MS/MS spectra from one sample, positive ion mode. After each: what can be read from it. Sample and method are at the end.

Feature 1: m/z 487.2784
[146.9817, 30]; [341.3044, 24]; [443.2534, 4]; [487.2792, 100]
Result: Likely formula C23H45O7P ([M+Na]+, ion C23H45NaO7P+). Class: Glycerophospholipids. Eluted at 24.1 min.
Peak assignments: 146.9817 C2H5NaO4P+; 341.3044 C21H41O3+; 487.2792 precursor
Candidates for C23H45O7P [M+Na]+, with the chance of each: CCCCCCCCCCCCCCCCCC(=O)OCC(O)COP1(=O)OCCO1 (in silico): 0.19; none of these: 0.81

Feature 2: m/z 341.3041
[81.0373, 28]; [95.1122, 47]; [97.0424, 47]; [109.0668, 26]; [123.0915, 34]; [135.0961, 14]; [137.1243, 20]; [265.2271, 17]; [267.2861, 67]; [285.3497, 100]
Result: Not annotated. Eluted at 24.2 min.

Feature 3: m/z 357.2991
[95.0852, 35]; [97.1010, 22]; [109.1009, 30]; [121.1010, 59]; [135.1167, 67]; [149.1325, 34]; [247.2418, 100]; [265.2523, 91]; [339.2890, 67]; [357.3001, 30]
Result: Likely formula C21H40O4 ([M+H]+, ion C21H41O4+). Class: Glycerolipids. Eluted at 24.7 min.
Peak assignments: 95.0852 C7H11+; 97.1010 C7H13+; 109.1009 C8H13+; 121.1010 C9H13+; 135.1167 C10H15+; 149.1325 C11H17+; 247.2418 C18H31+; 265.2523 C18H33O+ (loss of C3H8O3); 339.2890 C21H39O3+ (loss of H2O); 357.3001 precursor

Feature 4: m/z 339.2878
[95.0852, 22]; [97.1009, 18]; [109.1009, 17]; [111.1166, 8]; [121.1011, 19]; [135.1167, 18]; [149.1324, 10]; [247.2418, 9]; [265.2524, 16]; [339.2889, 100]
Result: The ion is C21H39O3+. Eluted at 25.7 min.
Peak assignments: 95.0852 C7H11+; 97.1009 C7H13+; 109.1009 C8H13+; 111.1166 C8H15+; 121.1011 C9H13+; 135.1167 C10H15+; 149.1324 C11H17+; 247.2418 C18H31+ (loss of C3H8O3); 265.2524 C18H33O+ (loss of C3H6O2); 339.2889 precursor

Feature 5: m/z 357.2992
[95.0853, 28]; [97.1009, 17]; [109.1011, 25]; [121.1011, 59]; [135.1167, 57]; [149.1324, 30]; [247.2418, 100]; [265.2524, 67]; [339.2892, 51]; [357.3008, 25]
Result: C21H40O4, seen as [M+H]+: MG 18:1. Eluted at 25.8 min.
Peak assignments: 95.0853 C7H11+; 97.1009 C7H13+; 109.1011 C8H13+; 121.1011 C9H13+; 135.1167 C10H15+; 149.1324 C11H17+; 247.2418 C18H31+; 265.2524 C18H33O+ (loss of C3H8O3); 339.2892 C21H39O3+ (loss of H2O); 357.3008 precursor

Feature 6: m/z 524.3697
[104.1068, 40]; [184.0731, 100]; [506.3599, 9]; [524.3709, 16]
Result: lysophosphatidylcholine; LPC 18:0; C26H54NO7P; [M+H]+. Eluted at 25.9 min.
Peak assignments: 104.1068 C5H14NO+; 184.0731 C5H15NO4P+; 506.3599 C26H53NO6P+ (loss of H2O); 524.3709 precursor

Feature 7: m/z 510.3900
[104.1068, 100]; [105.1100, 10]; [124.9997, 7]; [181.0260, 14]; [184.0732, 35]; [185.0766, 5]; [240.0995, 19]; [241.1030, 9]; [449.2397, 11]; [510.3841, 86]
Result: C26H56NO6P, seen as [M+H]+: LPC O-18:0. Branching and the place of the chain on the backbone are not determined. (ether lysophosphatidylcholine). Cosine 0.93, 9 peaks. Eluted at 26.7 min.
Peak assignments: 104.1068 C5H14NO+; 124.9997 C2H6O4P+; 181.0260 C5H10O5P+; 184.0732 C5H15NO4P+; 240.0995 C8H19NO5P+

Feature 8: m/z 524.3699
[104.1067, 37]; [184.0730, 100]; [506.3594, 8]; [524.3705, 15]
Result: Level 3: LPC 18:0 | C26H54NO7P | [M+H]+. Eluted at 27.0 min.
Peak assignments: 104.1067 C5H14NO+; 184.0730 C5H15NO4P+; 506.3594 C26H53NO6P+ (loss of H2O); 524.3705 precursor

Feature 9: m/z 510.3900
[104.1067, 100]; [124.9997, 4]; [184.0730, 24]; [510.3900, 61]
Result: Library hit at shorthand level: LPC O-18:0 | C26H56NO6P | [M+H]+. Eluted at 27.7 min.
Peak assignments: 104.1067 C5H14NO+; 124.9997 C2H6O4P+; 184.0730 C5H15NO4P+; 510.3900 precursor

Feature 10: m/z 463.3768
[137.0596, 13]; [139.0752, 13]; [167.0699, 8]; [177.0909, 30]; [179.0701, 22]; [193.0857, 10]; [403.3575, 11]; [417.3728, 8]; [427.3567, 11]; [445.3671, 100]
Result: Likely formula C29H50O4 ([M+H]+, ion C29H51O4+). Eluted at 28.4 min.
Peak assignments: 137.0596 C8H9O2+; 139.0752 C8H11O2+; 167.0699 C9H11O3+; 177.0909 C11H13O2+; 179.0701 C10H11O3+; 193.0857 C11H13O3+; 403.3575 C27H47O2+ (loss of C2H4O2); 417.3728 C28H49O2+ (loss of CH2O2); 427.3567 C29H47O2+ (loss of 2 H2O); 445.3671 C29H49O3+ (loss of H2O)
Candidates for C29H50O4 [M+H]+, with the chance of each: CC1=C(C)C(=O)C2(CCC(C)(O)CCCC(C)CCCC(C)CCCC(C)C)OC2(C)C1=O: 0.12; Alpha-Tocospiro A, CC(=O)C1(O)C(C)=C(C)C(=O)C12CCC(C)(CCCC(C)CCCC(C)CCCC(C)C)O2: 0.11; CC1=C(CCC(C)(O)CCCC(C)CCCC(C)CCCC(C)C)C(=O)C2(C)OC2(C)C1=O: 0.11; CC(=O)C12OC(C)(CCCC(C)CCCC(C)CCCC(C)C)CCC1(O)C(=O)C(C)=C2C: 0.05; CC1=C2CCC(C)(CCCC(C)CCCC(C)CCCC(C)C)OC23OC3(C)C(C)(O)C1=O: 0.03; none of these: 0.58

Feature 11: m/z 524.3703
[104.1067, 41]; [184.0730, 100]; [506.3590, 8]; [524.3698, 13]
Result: lysophosphatidylcholine; LPC 18:0; C26H54NO7P; [M+H]+. Eluted at 29.6 min.
Peak assignments: 104.1067 C5H14NO+; 184.0730 C5H15NO4P+; 506.3590 C26H53NO6P+ (loss of H2O); 524.3698 precursor

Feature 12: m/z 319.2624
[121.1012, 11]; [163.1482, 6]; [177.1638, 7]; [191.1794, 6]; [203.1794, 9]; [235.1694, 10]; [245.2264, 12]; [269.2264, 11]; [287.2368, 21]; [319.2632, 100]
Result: C21H34O2, seen as [M+H]+: FA 20:4 methyl ester. Belongs to fatty acid ester. Eluted at 32.0 min.
Peak assignments: 121.1012 C9H13+; 163.1482 C12H19+; 177.1638 C13H21+; 191.1794 C14H23+; 203.1794 C15H23+; 235.1694 C15H23O2+ (loss of C6H12); 245.2264 C18H29+ (loss of C3H6O2); 269.2264 C20H29+ (loss of CH6O2); 287.2368 C20H31O+ (loss of CH4O); 319.2632 precursor

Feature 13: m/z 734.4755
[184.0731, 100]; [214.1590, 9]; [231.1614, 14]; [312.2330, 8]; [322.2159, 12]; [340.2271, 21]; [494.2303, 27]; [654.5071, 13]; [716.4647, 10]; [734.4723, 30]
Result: Best ion formula, uncertain: C41H69NO8P+. Class: Glycerophospholipids. Eluted at 33.2 min.
Peak assignments: 184.0731 C5H15NO4P+; 214.1590 C15H20N+; 231.1614 C15H21NO+•; 312.2330 C21H30NO+; 322.2159 C22H28NO+; 340.2271 C22H30NO2+; 494.2303 C25H37NO7P+; 654.5071 C41H68NO5+ (loss of HPO3); 716.4647 C41H67NO7P+ (loss of H2O); 734.4723 precursor

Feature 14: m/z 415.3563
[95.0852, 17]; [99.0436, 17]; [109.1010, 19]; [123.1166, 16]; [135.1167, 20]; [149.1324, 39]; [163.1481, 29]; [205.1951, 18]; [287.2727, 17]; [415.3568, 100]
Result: The ion is C28H47O2+. Eluted at 34.0 min.
Peak assignments: 95.0852 C7H11+; 99.0436 C5H7O2+; 109.1010 C8H13+; 123.1166 C9H15+; 135.1167 C10H15+; 149.1324 C11H17+; 163.1481 C12H19+; 205.1951 C15H25+; 287.2727 C21H35+; 415.3568 precursor

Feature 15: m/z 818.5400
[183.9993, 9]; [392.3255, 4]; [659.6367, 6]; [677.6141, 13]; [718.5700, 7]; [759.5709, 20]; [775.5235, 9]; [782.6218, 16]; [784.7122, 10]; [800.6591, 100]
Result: Unassigned. Eluted at 34.6 min.

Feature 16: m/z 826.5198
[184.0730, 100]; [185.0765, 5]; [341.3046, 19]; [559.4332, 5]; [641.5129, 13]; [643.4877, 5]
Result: Likely formula C44H76NO11P ([M+H]+, ion C44H77NO11P+). Class: Glycerophospholipids. Eluted at 34.8 min.
Peak assignments: 184.0730 C5H15NO4P+; 341.3046 C21H41O3+; 559.4332 C35H59O5+

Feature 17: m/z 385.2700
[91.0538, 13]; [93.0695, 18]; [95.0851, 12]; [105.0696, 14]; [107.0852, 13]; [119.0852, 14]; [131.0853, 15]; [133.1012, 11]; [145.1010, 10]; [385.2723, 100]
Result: Best ion formula, uncertain: C25H37O3+. Eluted at 35.8 min.
Peak assignments: 91.0538 C7H7+; 93.0695 C7H9+; 95.0851 C7H11+; 105.0696 C8H9+; 107.0852 C8H11+; 119.0852 C9H11+; 131.0853 C10H11+; 133.1012 C10H13+; 145.1010 C11H13+; 385.2723 precursor

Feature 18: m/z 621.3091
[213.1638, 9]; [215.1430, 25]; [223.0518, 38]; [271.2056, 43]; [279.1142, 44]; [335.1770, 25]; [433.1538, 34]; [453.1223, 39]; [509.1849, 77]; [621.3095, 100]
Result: Likely formula C33H50O7P2 ([M+H]+, ion C33H51O7P2+). Class: Benzene and substituted derivatives. Eluted at 36.6 min.
Peak assignments: 213.1638 C16H21+; 215.1430 C15H19O+; 223.0518 C11H12O3P+; 271.2056 C19H27O+; 279.1142 C15H20O3P+; 335.1770 C19H28O3P+; 433.1538 C19H31O7P2+; 453.1223 C21H27O7P2+; 509.1849 C25H35O7P2+; 621.3095 precursor
Candidates for C33H50O7P2 [M+H]+, with the chance of each: CC(C)(C)c1ccc(OP2OCC3(CO2)COP(=O)(Oc2ccc(C(C)(C)C)cc2C(C)(C)C)OC3)c(C(C)(C)C)c1: 0.30; CC(C)(C)c1ccc(OP2(=O)OCC3(CO2)COP(=O)(c2ccc(C(C)(C)C)cc2C(C)(C)C)OC3)c(C(C)(C)C)c1 (in silico): 0.04; none of these: 0.66

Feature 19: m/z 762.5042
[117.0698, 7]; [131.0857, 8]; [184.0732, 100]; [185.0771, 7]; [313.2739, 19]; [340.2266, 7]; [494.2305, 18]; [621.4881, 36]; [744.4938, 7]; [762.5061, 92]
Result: The ion is C43H73NO8P+. Eluted at 36.8 min.
Peak assignments: 117.0698 C9H9+; 131.0857 C10H11+; 184.0732 C5H15NO4P+; 313.2739 C19H37O3+; 340.2266 C22H30NO2+; 494.2305 C25H37NO7P+; 621.4881 C41H65O4+; 744.4938 C43H71NO7P+ (loss of H2O); 762.5061 precursor

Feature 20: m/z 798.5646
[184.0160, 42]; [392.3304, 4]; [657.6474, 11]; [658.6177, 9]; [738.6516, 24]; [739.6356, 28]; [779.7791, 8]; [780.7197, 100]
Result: Unknown. Eluted at 37.6 min.

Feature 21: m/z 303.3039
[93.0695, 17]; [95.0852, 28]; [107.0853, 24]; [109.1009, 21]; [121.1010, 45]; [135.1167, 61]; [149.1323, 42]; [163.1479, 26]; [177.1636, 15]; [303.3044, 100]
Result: The ion is C22H39+. Eluted at 37.6 min.
Peak assignments: 93.0695 C7H9+; 95.0852 C7H11+; 107.0853 C8H11+; 109.1009 C8H13+; 121.1010 C9H13+; 135.1167 C10H15+; 149.1323 C11H17+; 163.1479 C12H19+; 177.1636 C13H21+; 303.3044 precursor
Candidates for C22H38 [M+H]+, with the chance of each: CCC=CCC=CCC=CCC=CCCCCCCCCC (in silico): 0.11; none of these: 0.89

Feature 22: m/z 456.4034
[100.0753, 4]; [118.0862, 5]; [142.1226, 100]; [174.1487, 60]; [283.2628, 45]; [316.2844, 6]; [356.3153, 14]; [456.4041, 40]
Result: Best ion formula, uncertain: C27H54NO4+. Eluted at 38.8 min.
Peak assignments: 100.0753 C5H10NO+; 118.0862 C5H12NO2+; 142.1226 C8H16NO+; 174.1487 C9H20NO2+; 283.2628 C18H35O2+; 316.2844 C18H38NO3+; 356.3153 C21H42NO3+; 456.4041 precursor

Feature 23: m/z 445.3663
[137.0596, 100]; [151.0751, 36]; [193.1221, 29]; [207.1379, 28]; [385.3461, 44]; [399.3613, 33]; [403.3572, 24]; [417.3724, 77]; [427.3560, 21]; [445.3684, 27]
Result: The ion is C29H49O3+. Class: Prenol lipids. Eluted at 39.8 min.
Peak assignments: 137.0596 C8H9O2+; 151.0751 C9H11O2+; 193.1221 C12H17O2+; 207.1379 C13H19O2+; 385.3461 C27H45O+ (loss of C2H4O2); 399.3613 C28H47O+ (loss of CH2O2); 403.3572 C27H47O2+ (loss of C2H2O); 417.3724 C28H49O2+ (loss of CO); 427.3560 C29H47O2+ (loss of H2O); 445.3684 precursor

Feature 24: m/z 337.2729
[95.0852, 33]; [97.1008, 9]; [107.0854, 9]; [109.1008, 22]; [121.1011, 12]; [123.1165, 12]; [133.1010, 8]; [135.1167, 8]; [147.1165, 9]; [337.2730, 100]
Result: The ion is C21H37O3+. May be an in-source fragment. Eluted at 40.1 min.
Peak assignments: 95.0852 C7H11+; 97.1008 C7H13+; 107.0854 C8H11+; 109.1008 C8H13+; 121.1011 C9H13+; 123.1165 C9H15+; 133.1010 C10H13+; 135.1167 C10H15+; 147.1165 C11H15+; 337.2730 precursor

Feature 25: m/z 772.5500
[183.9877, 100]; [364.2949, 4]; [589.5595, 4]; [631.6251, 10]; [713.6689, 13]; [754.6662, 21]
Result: Unassigned. Eluted at 40.3 min.

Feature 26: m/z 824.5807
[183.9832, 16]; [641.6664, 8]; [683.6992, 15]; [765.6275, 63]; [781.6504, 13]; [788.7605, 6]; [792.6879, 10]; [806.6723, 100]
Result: No confident match or formula. Eluted at 40.6 min.

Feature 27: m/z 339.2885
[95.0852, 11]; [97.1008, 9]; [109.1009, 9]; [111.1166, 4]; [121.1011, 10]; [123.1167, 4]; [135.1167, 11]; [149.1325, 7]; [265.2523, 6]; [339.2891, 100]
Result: The ion is C21H39O3+. Eluted at 40.7 min.
Peak assignments: 95.0852 C7H11+; 97.1008 C7H13+; 109.1009 C8H13+; 111.1166 C8H15+; 121.1011 C9H13+; 123.1167 C9H15+; 135.1167 C10H15+; 149.1325 C11H17+; 265.2523 C18H33O+ (loss of C3H6O2); 339.2891 precursor

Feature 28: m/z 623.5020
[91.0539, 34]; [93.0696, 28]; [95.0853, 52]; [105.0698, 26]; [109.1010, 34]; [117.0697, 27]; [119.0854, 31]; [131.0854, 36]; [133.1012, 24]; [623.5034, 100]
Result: Likely formula C41H68O5 ([M+H-H2O]+, ion C41H67O4+). Eluted at 40.9 min.
Peak assignments: 91.0539 C7H7+; 93.0696 C7H9+; 95.0853 C7H11+; 105.0698 C8H9+; 109.1010 C8H13+; 117.0697 C9H9+; 119.0854 C9H11+; 131.0854 C10H11+; 133.1012 C10H13+; 623.5034 precursor

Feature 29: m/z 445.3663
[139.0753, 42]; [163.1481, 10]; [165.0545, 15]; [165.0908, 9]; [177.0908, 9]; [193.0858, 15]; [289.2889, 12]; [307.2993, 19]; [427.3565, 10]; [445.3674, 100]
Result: The ion is C29H49O3+. Eluted at 41.0 min.
Peak assignments: 139.0753 C8H11O2+; 163.1481 C12H19+; 165.0545 C9H9O3+; 165.0908 C10H13O2+; 177.0908 C11H13O2+; 193.0858 C11H13O3+; 289.2889 C21H37+; 307.2993 C21H39O+; 427.3565 C29H47O2+ (loss of H2O); 445.3674 precursor

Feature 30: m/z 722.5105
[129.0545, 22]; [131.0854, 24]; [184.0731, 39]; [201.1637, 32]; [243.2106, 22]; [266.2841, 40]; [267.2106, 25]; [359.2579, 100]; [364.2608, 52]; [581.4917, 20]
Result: The ion is C41H73NO7P+. Eluted at 41.6 min.
Peak assignments: 129.0545 C6H9O3+; 131.0854 C10H11+; 184.0731 C5H15NO4P+; 201.1637 C15H21+; 243.2106 C18H27+; 266.2841 C18H36N+; 267.2106 C20H27+; 359.2579 C23H35O3+; 364.2608 C18H39NO4P+; 581.4917 C39H65O3+

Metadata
Species: Papio anubis
Mass spectrometer: LTQ Orbitrap Velos (Thermo Scientific)
Study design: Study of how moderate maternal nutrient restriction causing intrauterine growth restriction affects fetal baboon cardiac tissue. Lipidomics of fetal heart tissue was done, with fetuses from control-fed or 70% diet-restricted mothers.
Sample: material: fetal cardiac tissue
Dataset: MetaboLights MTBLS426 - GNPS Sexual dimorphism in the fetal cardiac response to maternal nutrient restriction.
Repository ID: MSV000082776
